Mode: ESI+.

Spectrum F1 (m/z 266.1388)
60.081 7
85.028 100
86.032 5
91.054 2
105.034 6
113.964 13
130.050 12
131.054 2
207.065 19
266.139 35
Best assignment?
Formula C14H20NO4, ion [M]+. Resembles Benzoyl-carnitine (C[N+](C)(C)CC(CC(=O)O)OC(=O)c1ccccc1) but not peak for peak; possibly an isomer. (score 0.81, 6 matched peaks). Retention 126 s.
Peaks:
266.139 C14H20NO4+ (precursor)
207.065 C11H11O4+ (C3H9N lost)
105.034 C7H5O+ (C7H15NO3 lost)
85.028 C4H5O2+ (C10H15NO2 lost)
60.081 C3H10N+

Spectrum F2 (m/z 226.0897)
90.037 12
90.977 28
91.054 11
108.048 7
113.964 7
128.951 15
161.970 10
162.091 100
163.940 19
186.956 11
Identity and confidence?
Ion C11H16NO2S+, likely [M+H]+ of C11H15NO2S; structure open. Retention 129 s.
Peaks:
162.091 C10H12NO+ (CH4OS lost)
113.964 C3NO2S+ (C8H16 lost)
108.048 C3H10NOS+ (C8H6O lost)
91.054 C7H7+ (C4H9NO2S lost)
90.037 C3H8NS+ (C8H8O2 lost)
Chance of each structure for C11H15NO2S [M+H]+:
C[S+]([O-])CCNC(=O)Cc1ccccc1 (in silico) (14%)
other (86%)

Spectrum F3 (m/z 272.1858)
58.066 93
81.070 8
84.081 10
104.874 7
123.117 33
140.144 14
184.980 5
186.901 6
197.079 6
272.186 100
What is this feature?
Ion C14H26NO4+, likely [M+H]+ of C14H25NO4; structure open. Retention 131 s.
Peaks:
272.186 C14H26NO4+ (precursor)
140.144 C9H18N+ (C5H8O4 lost)
123.117 C9H15+ (C5H11NO4 lost)
84.081 C5H10N+ (C9H16O4 lost)
81.070 C6H9+ (C8H17NO4 lost)
58.066 C3H8N+
Chance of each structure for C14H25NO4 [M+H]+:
COC(=O)CCC(=O)OC1CC(C)(C)NC(C)(C)C1 (25%)
CC1(C)CC(OC(=O)CCCC(=O)O)CC(C)(C)N1 (23%)
CC(CC(=O)OC1CC(C)(C)NC(C)(C)C1)C(=O)O (4%)
other (48%)

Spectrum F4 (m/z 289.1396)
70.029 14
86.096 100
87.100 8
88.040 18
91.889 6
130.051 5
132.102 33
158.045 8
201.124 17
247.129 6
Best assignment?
Ion C12H21N2O6+, likely [M+H]+ of C12H20N2O6; structure open. Retention 132 s.
Peaks:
247.129 C10H19N2O5+ (C2H2O lost)
201.124 C9H17N2O3+ (C3H4O3 lost)
158.045 C6H8NO4+ (C6H13NO2 lost)
132.102 C6H14NO2+ (C6H7NO4 lost)
130.051 C5H8NO3+ (C7H13NO3 lost)
88.040 C3H6NO2+
86.096 C5H12N+
70.029 C3H4NO+

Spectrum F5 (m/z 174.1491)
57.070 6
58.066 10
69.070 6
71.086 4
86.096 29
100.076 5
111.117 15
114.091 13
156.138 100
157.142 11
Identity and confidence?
Ion C9H20NO2+, likely [M+H]+ of C9H19NO2; structure open. Retention 142 s.
Peaks:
156.138 C9H18NO+ (H2O lost)
114.091 C6H12NO+ (C3H8O lost)
111.117 C8H15+ (CH5NO2 lost)
100.076 C5H10NO+ (C4H10O lost)
86.096 C5H12N+ (C4H8O2 lost)
71.086 C5H11+ (C4H9NO2 lost)
69.070 C5H9+ (C4H11NO2 lost)
58.066 C3H8N+ (C6H12O2 lost)
57.070 C4H9+ (C5H11NO2 lost)

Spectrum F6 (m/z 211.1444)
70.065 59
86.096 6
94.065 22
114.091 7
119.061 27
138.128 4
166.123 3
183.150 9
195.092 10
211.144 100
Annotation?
Ion C11H19N2O2+, likely [M+H]+ of C11H18N2O2; structure open. Retention 148 s.
Peaks:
211.144 C11H19N2O2+ (precursor)
183.150 C10H19N2O+ (CO lost)
166.123 C10H16NO+ (CH3NO lost)
138.128 C9H16N+ (C2H3NO2 lost)
114.091 C6H12NO+ (C5H7NO lost)
94.065 C6H8N+ (C5H11NO2 lost)
86.096 C5H12N+ (C6H7NO2 lost)
70.065 C4H8N+ (C7H11NO2 lost)
Chance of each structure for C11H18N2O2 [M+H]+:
Cyclo(proline-leucine), CC(C)CC1NC(=O)C2CCCN2C1=O (30%)
other (70%)

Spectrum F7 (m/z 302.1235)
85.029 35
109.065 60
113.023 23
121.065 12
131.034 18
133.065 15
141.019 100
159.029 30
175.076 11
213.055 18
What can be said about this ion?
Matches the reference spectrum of P-cresol glucuronide. Formula C13H16O7, ion [M+NH4]+, structure Cc1ccc(OC2OC(C(=O)O)C(O)C(O)C2O)cc1. A positional isomer or stereoisomer could give the same spectrum. Retention 152 s.
Peaks:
213.055 C13H9O3+ (H11NO4 lost)
175.076 C11H11O2+ (C2H9NO5 lost)
159.029 C6H7O5+ (C7H13NO2 lost)
141.019 C6H5O4+ (C7H15NO3 lost)
133.065 C9H9O+ (C4H11NO6 lost)
131.034 C5H7O4+ (C8H13NO3 lost)
121.065 C8H9O+ (C5H11NO6 lost)
113.023 C5H5O3+ (C8H15NO4 lost)
109.065 C7H9O+ (C6H11NO6 lost)
85.029 C4H5O2+

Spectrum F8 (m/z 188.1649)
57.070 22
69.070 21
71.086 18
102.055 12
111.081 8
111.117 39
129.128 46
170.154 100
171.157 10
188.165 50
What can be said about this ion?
Ion C10H22NO2+, likely [M+H]+ of C10H21NO2; structure open. Retention 157 s.
Peaks:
188.165 C10H22NO2+ (precursor)
170.154 C10H20NO+ (H2O lost)
129.128 C8H17O+ (C2H5NO lost)
111.117 C8H15+ (C2H7NO2 lost)
111.081 C7H11O+ (C3H11NO lost)
102.055 C4H8NO2+ (C6H14 lost)
71.086 C5H11+ (C5H11NO2 lost)
69.070 C5H9+ (C5H13NO2 lost)
57.070 C4H9+ (C6H13NO2 lost)

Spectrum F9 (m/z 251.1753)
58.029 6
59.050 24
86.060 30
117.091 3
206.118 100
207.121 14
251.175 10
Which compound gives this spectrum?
C14H22N2O2, seen as [M+H]+; assigned to rivastigmine, CCN(C)C(=O)Oc1cccc(C(C)N(C)C)c1. Likely class: Benzene and substituted derivatives. Retention 161 s.
Peaks:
251.175 C14H23N2O2+ (precursor)
206.118 C12H16NO2+ (C2H7N lost)
86.060 C4H8NO+ (*C(=O)N(C)CC)
59.050 C3H7O+ (C11H16N2O lost)
58.029 C2H4NO+ (C12H19NO lost)
Chance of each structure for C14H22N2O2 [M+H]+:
rivastigmine, CCN(C)C(=O)Oc1cccc(C(C)N(C)C)c1 (97%)
other (3%)

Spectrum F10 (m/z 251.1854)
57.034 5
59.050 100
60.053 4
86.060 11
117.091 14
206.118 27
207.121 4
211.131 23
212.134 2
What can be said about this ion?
Ion C12H27O5+, likely [M+H]+ of C12H26O5; structure open. Retention 163 s.
Peaks:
117.091 C6H13O2+ (C6H14O3 lost)
59.050 C3H7O+ (C9H20O4 lost)
57.034 C3H5O+ (C9H22O4 lost)
Chance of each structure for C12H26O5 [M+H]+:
Tetrapropylene glycol, CC(O)COC(C)COC(C)COC(C)CO (52%)
CC(O)COC(C)COCC(C)OCC(C)O (5%)
1-[2-[2-(2-hydroxypropoxy)propoxy]propoxy]propan-2-ol, CC(O)COCC(C)OCC(C)OCC(C)O (5%)
CC(O)COCC(C)OC(C)COCC(C)O (5%)
other (33%)

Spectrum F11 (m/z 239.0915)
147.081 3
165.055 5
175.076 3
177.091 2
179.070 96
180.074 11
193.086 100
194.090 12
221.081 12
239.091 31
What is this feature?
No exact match. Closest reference: 3-hydroxy-4,6-nonadienoic acid, CCC=CC=CC(O)CC(=O)O ([M+H-H2O]+ 153.0910), shifted by +86.0004 (+C3H2O3). Ion formula C12H15O5+. The link is tentative. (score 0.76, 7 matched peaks). Retention 169 s.
Peaks:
239.091 C12H15O5+ (precursor)
221.081 C12H13O4+ (H2O lost)
193.086 C11H13O3+ (CH2O2 lost)
179.070 C10H11O3+ (C2H4O2 lost)
165.055 C9H9O3+ (C3H6O2 lost)

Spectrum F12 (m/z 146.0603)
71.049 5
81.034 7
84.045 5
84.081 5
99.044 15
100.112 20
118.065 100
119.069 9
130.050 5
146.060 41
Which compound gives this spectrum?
Composition C9H8NO+; not identified further. May be an in-source fragment. Retention 172 s.
Peaks:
146.060 C9H8NO+ (precursor)
118.065 C8H8N+ (CO lost)
81.034 C5H5O+ (C4H3N lost)

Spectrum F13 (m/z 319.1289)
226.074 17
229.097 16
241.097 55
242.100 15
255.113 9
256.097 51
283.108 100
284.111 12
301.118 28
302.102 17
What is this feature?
Ion C16H19N2O5+, likely [M+H]+ of C16H18N2O5; structure open. Retention 174 s.
Peaks:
302.102 C16H16NO5+ (NH3 lost)
301.118 C16H17N2O4+ (H2O lost)
283.108 C16H15N2O3+ (2 H2O lost)
256.097 C15H14NO3+ (CH5NO2 lost)
255.113 C15H15N2O2+ (CH2O2 + H2O lost)
241.097 C14H13N2O2+ (C2H6O3 lost)
229.097 C13H13N2O2+ (C3H6O3 lost)
226.074 C13H10N2O2+•
Chance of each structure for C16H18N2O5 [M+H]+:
C=CC1=C(C)C(=O)NC1(O)C=C1NC(=O)C(CCC(=O)O)=C1C (19%)
C=CC1=C(C)C(=O)NC1=CC1(O)NC(=O)C(CCC(=O)O)=C1C (8%)
C=CC1=C(C)C(O)(C=C2NC(=O)C(CCC(=O)O)=C2C)NC1=O (6%)
other (67%)

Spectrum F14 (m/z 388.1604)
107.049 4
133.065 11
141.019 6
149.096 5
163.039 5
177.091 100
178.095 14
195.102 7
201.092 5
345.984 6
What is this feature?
Ion C17H26NO9+, likely [M+NH4]+ of C17H22O9; structure open. Retention 174 s.
Peaks:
201.092 C13H13O2+ (C4H13NO7 lost)
195.102 C11H15O3+ (C6H11NO6 lost)
177.091 C11H13O2+
163.039 C9H7O3+
149.096 C10H13O+
141.019 C6H5O4+
133.065 C9H9O+

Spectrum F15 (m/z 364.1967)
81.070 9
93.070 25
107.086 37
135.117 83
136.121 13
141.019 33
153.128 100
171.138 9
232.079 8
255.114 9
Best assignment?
Ion C16H30NO8+, likely [M+NH4]+ of C16H26O8; structure open. Retention 180 s.
Peaks:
171.138 C10H19O2+ (C6H11NO6 lost)
153.128 C10H17O+
141.019 C6H5O4+
135.117 C10H15+
107.086 C8H11+
93.070 C7H9+
81.070 C6H9+

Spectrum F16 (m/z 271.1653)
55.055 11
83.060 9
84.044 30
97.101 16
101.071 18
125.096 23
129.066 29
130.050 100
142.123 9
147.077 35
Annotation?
Ion C13H23N2O4+, likely [M+H]+ of C13H22N2O4; structure open. Retention 180 s.
Peaks:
147.077 C5H11N2O3+ (C8H12O lost)
142.123 C8H16NO+ (C5H7NO3 lost)
130.050 C5H8NO3+ (C8H15NO lost)
129.066 C5H9N2O2+ (C8H14O2 lost)
125.096 C8H13O+ (C5H10N2O3 lost)
101.071 C4H9N2O+ (C9H14O3 lost)
97.101 C7H13+ (C6H10N2O4 lost)
84.044 C4H6NO+ (C9H17NO3 lost)
83.060 C4H7N2+ (C9H16O4 lost)
55.055 C4H7+

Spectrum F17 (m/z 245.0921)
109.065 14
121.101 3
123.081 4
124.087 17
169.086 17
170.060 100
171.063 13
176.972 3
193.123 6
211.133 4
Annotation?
Ion C13H13N2O3+, likely [M+H]+ of C13H12N2O3; structure open. Retention 180 s.
Peaks:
170.060 C11H8NO+ (C2H5NO2 lost)
109.065 C7H9O+ (C6H4N2O2 lost)
Chance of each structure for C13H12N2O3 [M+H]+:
Indolyl-3-acryloylglycine, O=C(O)CNC(=O)C=Cc1c[nH]c2ccccc12 (18%)
2-[3-(1H-indol-2-yl)prop-2-enoylamino]acetic acid, O=C(O)CNC(=O)C=Cc1cc2ccccc2[nH]1 (17%)
other (65%)

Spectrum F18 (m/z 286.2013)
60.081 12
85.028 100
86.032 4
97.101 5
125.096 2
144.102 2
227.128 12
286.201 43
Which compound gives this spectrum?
Composition C15H28NO4+; not identified further. Retention 187 s.
Peaks:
286.201 C15H28NO4+ (precursor)
227.128 C12H19O4+ (C3H9N lost)
97.101 C7H13+ (C8H15NO4 lost)
85.028 C4H5O2+
60.081 C3H10N+

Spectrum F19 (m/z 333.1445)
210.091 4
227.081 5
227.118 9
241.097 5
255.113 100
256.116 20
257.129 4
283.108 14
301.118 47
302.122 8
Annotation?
Ion C17H21N2O5+, likely [M+H]+ of C17H20N2O5; structure open. Retention 191 s.
Peaks:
301.118 C16H17N2O4+ (CH4O lost)
283.108 C16H15N2O3+ (CH6O2 lost)
257.129 C15H17N2O2+ (C2H4O3 lost)
255.113 C15H15N2O2+ (C2H6O3 lost)
241.097 C14H13N2O2+ (C3H8O3 lost)
227.118 C14H15N2O+ (C3H6O4 lost)
227.081 C13H11N2O2+ (C4H10O3 lost)

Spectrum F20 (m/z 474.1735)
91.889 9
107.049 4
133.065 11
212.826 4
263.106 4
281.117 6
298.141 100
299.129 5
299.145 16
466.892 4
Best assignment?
Composition C22H29NNaO9+; not identified further. Another ion of the same compound would help confirm this. Retention 195 s.
Peaks:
299.129 C18H19O4+ (C4H10NNaO5 lost)
298.141 C16H21NNaO3+ (C6H8O6 lost)
281.117 C18H17O3+ (C4H12NNaO6 lost)
133.065 C9H9O+
107.049 C7H7O+

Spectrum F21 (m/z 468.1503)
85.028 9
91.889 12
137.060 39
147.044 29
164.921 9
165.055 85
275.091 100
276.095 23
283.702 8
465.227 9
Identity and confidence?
Ion C21H26NO11+, likely [M+NH4]+ of C21H22O11; structure open. Retention 198 s.
Peaks:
275.091 C15H15O5+ (C6H11NO6 lost)
165.055 C9H9O3+
147.044 C9H7O2+
137.060 C8H9O2+
85.028 C4H5O2+

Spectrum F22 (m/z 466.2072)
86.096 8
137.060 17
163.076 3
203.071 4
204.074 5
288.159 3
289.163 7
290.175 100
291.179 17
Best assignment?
Ion C23H32NO9+, likely [M+H]+ of C23H31NO9; structure open. Retention 201 s.
Peaks:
290.175 C17H24NO3+ (C6H8O6 lost)
203.071 C12H11O3+
137.060 C8H9O2+
86.096 C5H12N+
Chance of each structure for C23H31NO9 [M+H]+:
COc1cc(CCC=CC(=O)N2CCCCC2)ccc1OC1OC(C(=O)O)C(O)C(O)C1O (in silico) (19%)
other (81%)

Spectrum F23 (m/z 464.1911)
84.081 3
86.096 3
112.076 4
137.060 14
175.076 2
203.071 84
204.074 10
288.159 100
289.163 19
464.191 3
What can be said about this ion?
Ion C23H30NO9+, likely [M+H]+ of C23H29NO9; structure open. Retention 202 s.
Peaks:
464.191 C23H30NO9+ (precursor)
288.159 C17H22NO3+ (C6H8O6 lost)
203.071 C12H11O3+
137.060 C8H9O2+
112.076 C6H10NO+
Chance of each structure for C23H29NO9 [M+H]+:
COc1cc(C=CC=CC(=O)N2CCCCC2)ccc1OC1OC(C(=O)O)C(O)C(O)C1O (in silico) (21%)
COc1ccc(C=CC=CC(=O)N2CCCCC2)cc1OC1OC(C(=O)O)C(O)C(O)C1O (in silico) (3%)
other (76%)

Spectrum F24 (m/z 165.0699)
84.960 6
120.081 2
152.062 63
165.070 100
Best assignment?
Composition C13H9+; not identified further. Retention 204 s.
Peaks:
165.070 C13H9+ (precursor)
152.062 C12H8+•

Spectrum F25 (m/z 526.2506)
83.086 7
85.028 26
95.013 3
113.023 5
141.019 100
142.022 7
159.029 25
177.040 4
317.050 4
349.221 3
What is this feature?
Ion C22H40NO13+, likely [M+NH4]+ of C22H36O13; structure open. Retention 208 s.
Peaks:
177.040 C6H9O6+
159.029 C6H7O5+
141.019 C6H5O4+
113.023 C5H5O3+
85.028 C4H5O2+
83.086 C6H11+

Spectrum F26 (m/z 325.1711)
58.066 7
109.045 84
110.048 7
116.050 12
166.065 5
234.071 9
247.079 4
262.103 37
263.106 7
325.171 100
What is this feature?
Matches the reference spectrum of Citalopram. Formula C20H21FN2O, ion [M+H]+, structure CN(C)CCCC1(c2ccc(F)cc2)OCc2cc(C#N)ccc21. Retention 209 s.
Peaks:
325.171 C20H22FN2O+ (precursor)
262.103 C18H13FN+ (C2H9NO lost)
166.065 C12H8N+ (C8H14FNO lost)
116.050 C8H6N+
109.045 C7H6F+ fluorobenzyl
58.066 C3H8N+ dimethyliminium

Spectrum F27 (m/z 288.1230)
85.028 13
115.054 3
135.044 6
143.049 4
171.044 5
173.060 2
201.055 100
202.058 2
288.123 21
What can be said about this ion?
Composition C16H18NO4+; not identified further. Likely class: Benzodioxoles. Retention 212 s.
Peaks:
288.123 C16H18NO4+ (precursor)
201.055 C12H9O3+ (C4H9NO lost)
171.044 C11H7O2+ (C5H11NO2 lost)
135.044 C8H7O2+ (C8H11NO2 lost)
85.028 C4H5O2+

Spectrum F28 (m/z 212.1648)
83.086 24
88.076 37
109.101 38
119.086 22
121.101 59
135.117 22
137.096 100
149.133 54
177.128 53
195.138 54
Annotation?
Composition C12H22NO2+; not identified further. Retention 213 s.
Peaks:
195.138 C12H19O2+ (NH3 lost)
177.128 C12H17O+ (H2O + NH3 lost)
149.133 C11H17+ (CH5NO2 lost)
137.096 C9H13O+ (C3H9NO lost)
135.117 C10H15+ (C2H7NO2 lost)
121.101 C9H13+ (C3H9NO2 lost)
119.086 C9H11+ (C3H11NO2 lost)
109.101 C8H13+ (C4H9NO2 lost)
83.086 C6H11+ (C6H11NO2 lost)

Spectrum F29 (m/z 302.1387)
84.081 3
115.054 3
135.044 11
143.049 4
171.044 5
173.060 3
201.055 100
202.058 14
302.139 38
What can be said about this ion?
Composition C17H20NO4+; not identified further. Retention 213 s.
Peaks:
302.139 C17H20NO4+ (precursor)
201.055 C12H9O3+ (C5H11NO lost)
171.044 C11H7O2+ (C6H13NO2 lost)
135.044 C8H7O2+ (C9H13NO2 lost)

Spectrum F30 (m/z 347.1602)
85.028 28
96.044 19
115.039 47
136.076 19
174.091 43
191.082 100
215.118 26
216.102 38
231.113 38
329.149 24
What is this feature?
Best ion formula, uncertain: C18H23N2O5+. Retention 214 s.
Peaks:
231.113 C13H15N2O2+ (C5H8O3 lost)
216.102 C13H14NO2+ (C5H9NO3 lost)
215.118 C13H15N2O+ (C5H8O4 lost)
191.082 C10H11N2O2+ (C8H12O3 lost)
174.091 C11H12NO+ (C7H11NO4 lost)
136.076 C8H10NO+
115.039 C5H7O3+
96.044 C5H6NO+
85.028 C4H5O2+

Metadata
Species: Homo sapiens
Mass spectrometer: Q Exactive
Study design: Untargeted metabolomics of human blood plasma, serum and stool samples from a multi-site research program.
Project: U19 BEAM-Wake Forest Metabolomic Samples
Tags: Serum, Plasma, Fecal
